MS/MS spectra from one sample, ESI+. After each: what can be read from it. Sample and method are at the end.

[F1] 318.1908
60.8981,0.326|97.0648,1.000 [C6H9O+]|99.0443,0.664 [C5H7O2+]|101.0599,0.405 [C5H9O2+]|113.0596,0.481 [C6H9O2+]|115.0751,0.524 [C6H11O2+]|145.8646,0.317|163.1114,0.300 [C11H15O+ (loss of C4H13NO5)]|289.9129,0.320.
ID: Best ion formula, uncertain: C15H28NO6+. Confidence 0.87. Retention time: 8.9 min. Collision energy 30.

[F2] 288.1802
73.0392,0.228|88.0753,0.547 [C4H10NO+]|106.0861,1.000 [C4H12NO2+ (loss of C10H14O3)]|113.0603,0.228 [C6H9O2+ (loss of C8H17NO3)].
ID: Composition C14H26NO5+; not identified further. Confidence 0.97. Retention time: 8.9 min. Collision energy 30.

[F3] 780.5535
86.0962,0.028|124.9996,0.015|184.0732,1.000 [C5H15NO4P+]|185.0763,0.012|780.5471,0.011 [C44H79NO8P+ (precursor)].
ID: C44H79NO8P+; most likely C44H78NO8P as [M+H]+. No structure assigned. Class: Glycerophospholipids. Confidence 1.00. Retention time: 8.9 min. Collision energy 30.

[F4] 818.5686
86.0962,0.038|124.9995,0.020|184.0731,1.000 [C5H15NO4P+]|185.0764,0.013.
ID: C47H81NO8P+; most likely C47H80NO8P as [M+H]+. No structure assigned. Class: Glycerophospholipids. Confidence 0.94. Retention time: 8.9 min. Collision energy 30.

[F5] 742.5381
86.0963,0.026|124.9996,0.012|184.0731,1.000 [C5H15NO4P+]|185.0766,0.016|742.5353,0.014 [C41H77NO8P+ (precursor)].
ID: C41H77NO8P+; most likely C41H76NO8P as [M+H]+. No structure assigned. Class: Glycerophospholipids. Confidence 0.95. Retention time: 8.9 min. Collision energy 30.

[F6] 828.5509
114.9310,0.040|119.0849,0.041 [C9H11+]|146.9816,0.894 [C2H5NaO4P+]|184.0728,0.349|236.0329,0.041|276.7927,0.045|355.6620,0.042|489.2391,0.066 [C27H38O6P+]|623.5080,0.195|645.4846,1.000|645.6131,0.074|646.4882,0.104|769.4788,0.347 [C43H71NaO8P+ (loss of C3H9N)]|828.5514,0.208 [C46H80NNaO8P+ (precursor)].
ID: C46H80NNaO8P+; most likely C46H80NO8P as [M+Na]+. No structure assigned. Class: Glycerophospholipids. Confidence 0.96. Retention time: 8.9 min. Collision energy 30.

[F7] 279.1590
72.0918,0.026|149.0232,1.000 [C8H5O3+ (loss of C8H18O)]|202.0568,0.030|249.1261,0.028.
ID: Composition C16H23O4+; not identified further. Class: Benzene and substituted derivatives. Confidence 0.92. Retention time: 8.9 min. Collision energy 30.
Chance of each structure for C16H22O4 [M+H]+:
  0.26 Dibutyl phthalate, CCCCOC(=O)c1ccccc1C(=O)OCCCC
  0.05 Octyl hydrogen phthalate, CCCCCCCCOC(=O)c1ccccc1C(=O)O
  0.05 Diisobutyl phthalate, CC(C)COC(=O)c1ccccc1C(=O)OCC(C)C
  0.64 something else

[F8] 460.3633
59.0603,0.442|88.1119,1.000|159.0653,0.965 [C7H11O4+]|383.3174,0.482.
ID: Composition C25H50NO6+; not identified further. Class: Glycerolipids. Confidence 0.97. Retention time: 8.9 min. Collision energy 30.

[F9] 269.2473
69.0698,0.688 [C5H9+]|109.1016,1.000 [C8H13+ (loss of C9H20O2)]|123.0819,0.834|218.9965,0.658.
ID: Composition C17H33O2+; not identified further. Confidence 1.00. Retention time: 8.9 min. Collision energy 30.

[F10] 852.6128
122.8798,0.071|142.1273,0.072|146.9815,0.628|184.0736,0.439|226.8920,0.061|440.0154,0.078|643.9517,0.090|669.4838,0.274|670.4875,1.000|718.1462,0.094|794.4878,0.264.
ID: Unknown. Retention time: 8.9 min. Collision energy 30.

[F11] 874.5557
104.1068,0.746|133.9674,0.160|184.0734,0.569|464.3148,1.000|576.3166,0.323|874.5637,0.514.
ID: No confident match or formula. Retention time: 8.9 min. Collision energy 30.

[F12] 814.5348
86.0962,0.183 [C5H12N+]|91.0542,0.011|93.0699,0.011|95.0852,0.019|119.0855,0.011|121.1009,0.013|135.1164,0.011|146.9816,0.502 [C2H5NaO4P+]|184.0731,0.069|325.2735,0.069 [C20H37O3+]|453.2376,0.019|487.2219,0.039|609.4871,0.105 [C40H65O4+]|631.4689,1.000|632.4720,0.089|755.4611,0.305 [C42H69NaO8P+ (loss of C3H9N)]|756.4635,0.027|814.5344,0.165 [C45H78NNaO8P+ (precursor)].
ID: C45H78NNaO8P+; most likely C45H78NO8P as [M+Na]+. No structure assigned. Class: Glycerophospholipids. Confidence 0.99. Retention time: 8.9 min. Collision energy 30.

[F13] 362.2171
62.9111,0.447|97.0643,0.721 [C6H9O+]|99.0440,1.000 [C5H7O2+]|119.8940,0.483.
ID: Composition C17H32NO7+; not identified further. Confidence 0.94. Retention time: 8.9 min. Collision energy 30.
Chance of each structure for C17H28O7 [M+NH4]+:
  0.34 [6-oxo-6-(2-prop-2-enoyloxyethoxy)hexyl] 6-hydroxyhexanoate, C=CC(=O)OCCOC(=O)CCCCCOC(=O)CCCCCO
  0.66 something else

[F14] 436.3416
59.0604,0.148|71.0855,0.314 [C5H11+]|121.1090,0.182|149.0232,1.000 [C8H5O3+]|167.0333,0.188 [C8H7O4+].
ID: Composition C26H46NO4+; not identified further. Class: Benzene and substituted derivatives. Confidence 0.90. Retention time: 8.9 min. Collision energy 30.
Chance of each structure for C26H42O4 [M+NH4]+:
  0.18 Dinonyl phthalate, CCCCCCCCCOC(=O)c1ccccc1C(=O)OCCCCCCCCC
  0.07 Octyl decyl phthalate, CCCCCCCCCCOC(=O)c1ccccc1C(=O)OCCCCCCCC
  0.04 2-octadecoxycarbonylbenzoic acid, CCCCCCCCCCCCCCCCCCOC(=O)c1ccccc1C(=O)O
  0.71 something else

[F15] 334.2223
97.0648,1.000 [C6H9O+]|101.0594,0.766 [C5H9O2+]|113.0596,0.490 [C6H9O2+]|169.0866,0.461|205.2015,0.377|221.0107,0.325.
ID: Composition C16H32NO6+; not identified further. Confidence 0.95. Retention time: 8.9 min. Collision energy 30.

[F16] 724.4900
81.0700,0.240 [C6H9+]|90.9128,0.126|95.0851,0.257 [C7H11+]|131.0863,0.190 [C10H11+]|299.2586,0.624|414.4642,0.142|583.4692,1.000.
ID: Fragments are those of a phosphatidylethanolamine. Mass fits PE 35:5, C40H70NO8P, as [M+H]+. Sum composition; the individual chains are not resolved. Retention time: 8.9 min. Collision energy 30.

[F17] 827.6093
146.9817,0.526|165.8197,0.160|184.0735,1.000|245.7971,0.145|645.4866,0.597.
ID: No annotation. Retention time: 8.9 min. Collision energy 30.

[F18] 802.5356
86.0966,0.278 [C5H12N+]|146.9819,0.692 [C2H5NaO4P+]|162.9886,0.118|184.0725,0.723|318.2324,0.113|619.4700,1.000|686.7642,0.126|743.4611,0.384 [C41H69NaO8P+ (loss of C3H9N)]|802.5287,0.217 [C44H78NNaO8P+ (precursor)].
ID: C44H78NNaO8P+; most likely C44H78NO8P as [M+Na]+. No structure assigned. Class: Glycerophospholipids. Confidence 0.93. Retention time: 8.9 min. Collision energy 30.

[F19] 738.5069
95.0855,0.130 [C7H11+]|135.1162,0.113 [C10H15+]|172.8855,0.088|389.3357,0.125|597.4854,1.000.
ID: Fragments are those of a phosphatidylethanolamine. Mass fits PE 36:5, C41H72NO8P, as [M+H]+. Retention time: 9.0 min. Collision energy 30.

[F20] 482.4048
67.0638,0.287|89.0597,1.000|120.9874,0.290|133.0862,0.671|251.8849,0.227|283.1749,0.392 [C12H27O7+ (loss of C13H29N)].
ID: C25H56NO7+; most likely C25H52O7 as [M+NH4]+. No structure assigned. Class: Organooxygen compounds. Confidence 0.95. Retention time: 9.0 min. Collision energy 30.
Chance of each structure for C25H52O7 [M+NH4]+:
  0.30 CCCCCCCCCCCCCOCCOCCOCCOCCOCCOCCO
  0.04 CCCCCCCCCCCC(C)OCCOCCOCCOCCOCCOCCO (in silico)
  0.03 CC(C)CCCCCCCCCCOCCOCCOCCOCCOCCOCCO
  0.63 something else

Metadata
Species: Caenorhabditis elegans
Instrument: Thermo Orbitrap ID-X Tribrid
Material: whole worms (day 1 adults)
Medium: NGM plates with OP50, 51 mM NaCl
Genotype: osm-8(dr170) mutant
Time: day 1 adult
Method: positive mode lipidomics, C18
This injection: sample source: C.Elegans tissue
Study: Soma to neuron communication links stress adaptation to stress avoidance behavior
